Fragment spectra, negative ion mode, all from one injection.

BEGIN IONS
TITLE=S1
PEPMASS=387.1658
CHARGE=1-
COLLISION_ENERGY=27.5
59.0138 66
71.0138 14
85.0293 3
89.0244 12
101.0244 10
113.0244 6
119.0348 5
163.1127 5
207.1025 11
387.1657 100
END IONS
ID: Likely formula C18H28O9 ([M-H]-, ion C18H27O9-). Likely class: Fatty Acyls. (p = 0.99).
Possible structures for C18H28O9 [M-H]- (probability): 12:4+3O fatty acyl hexoside, O=C(O)CC1CCC(=O)C1CC=CCCOC1OC(CO)C(O)C(O)C1O: 30% | CC=CC(CC1C(=O)CCC1CC(=O)O)OC1OC(CO)C(O)C(O)C1O: 7% | beta-Glucopyranosyl-11-hydroxyjasmonic acid, CC(C=CCC1C(=O)CCC1CC(=O)O)OC1OC(CO)C(O)C(O)C1O: 5% | O=C(O)CC1CCC(=O)C1CC=CCCOC1C(CO)OC(O)C(O)C1O: 4% | CCC=CCC1C(=O)CC(OC2OC(CO)C(O)C(O)C2O)C1CC(=O)O: 4% | none of these: 50%

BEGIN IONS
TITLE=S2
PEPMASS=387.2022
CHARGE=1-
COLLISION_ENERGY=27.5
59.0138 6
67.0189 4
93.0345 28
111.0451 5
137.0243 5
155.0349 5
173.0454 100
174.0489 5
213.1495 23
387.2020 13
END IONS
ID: Fragments: 173.0454 C7H9O5-, 93.0345 C6H5O-. Precursor ion composition C19H31O8-; no structure assigned.

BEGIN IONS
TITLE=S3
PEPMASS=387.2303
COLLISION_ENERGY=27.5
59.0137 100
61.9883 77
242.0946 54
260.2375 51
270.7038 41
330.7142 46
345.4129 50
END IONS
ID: Not annotated.

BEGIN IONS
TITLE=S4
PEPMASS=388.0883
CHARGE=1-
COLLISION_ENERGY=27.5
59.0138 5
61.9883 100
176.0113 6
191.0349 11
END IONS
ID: Assigned ions: 191.0349 C10H7O4-, 59.0138 C2H3O2-. Tentative composition C15H18NO11-. (p = 0.59).

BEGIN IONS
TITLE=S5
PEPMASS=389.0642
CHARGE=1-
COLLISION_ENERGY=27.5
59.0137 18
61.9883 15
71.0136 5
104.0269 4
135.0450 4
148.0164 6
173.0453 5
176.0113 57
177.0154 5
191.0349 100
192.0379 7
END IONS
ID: Peaks explained: 191.0349 C10H7O4-, 173.0453 C7H9O5-, 71.0136 C3H3O2-, 59.0137 C2H3O2-. Ion formula C16H18ClO9-; adduct and structure open. Likely class: Coumarins and derivatives. (p = 0.97).

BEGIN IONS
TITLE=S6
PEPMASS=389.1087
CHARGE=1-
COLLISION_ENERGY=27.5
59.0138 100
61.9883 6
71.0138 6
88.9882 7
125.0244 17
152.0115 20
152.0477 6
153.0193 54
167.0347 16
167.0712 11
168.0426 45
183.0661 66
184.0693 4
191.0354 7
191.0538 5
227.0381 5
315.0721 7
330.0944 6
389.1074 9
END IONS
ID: Fragment formulas: 183.0661 C9H11O4-, 153.0193 C7H5O4-, 59.0138 C2H3O2-. Likely formula C16H22O11 ([M-H]-, ion C16H21O11-). (p = 0.95).

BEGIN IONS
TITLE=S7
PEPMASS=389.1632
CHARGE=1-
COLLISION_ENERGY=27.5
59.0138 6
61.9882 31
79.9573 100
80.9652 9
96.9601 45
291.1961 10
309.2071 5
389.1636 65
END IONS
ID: Ion formula C18H29O7S-; adduct and structure open. (p = 0.97).

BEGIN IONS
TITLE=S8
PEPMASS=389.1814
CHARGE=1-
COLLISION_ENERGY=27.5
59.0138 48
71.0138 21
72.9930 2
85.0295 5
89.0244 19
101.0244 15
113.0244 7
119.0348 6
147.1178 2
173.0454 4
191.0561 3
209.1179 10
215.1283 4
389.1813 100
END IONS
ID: Peaks explained: 209.1179 C12H17O3-, 113.0244 C5H5O3-, 101.0244 C4H5O3-, 89.0244 C3H5O3-, 71.0138 C3H3O2-, 59.0138 C2H3O2-. Likely formula C18H30O9 ([M-H]-, ion C18H29O9-). Likely class: Fatty Acyls. (p = 0.98).

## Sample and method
Species named by the depositors: Calystegia hederacea
Acquired on: Q Exactive
Title: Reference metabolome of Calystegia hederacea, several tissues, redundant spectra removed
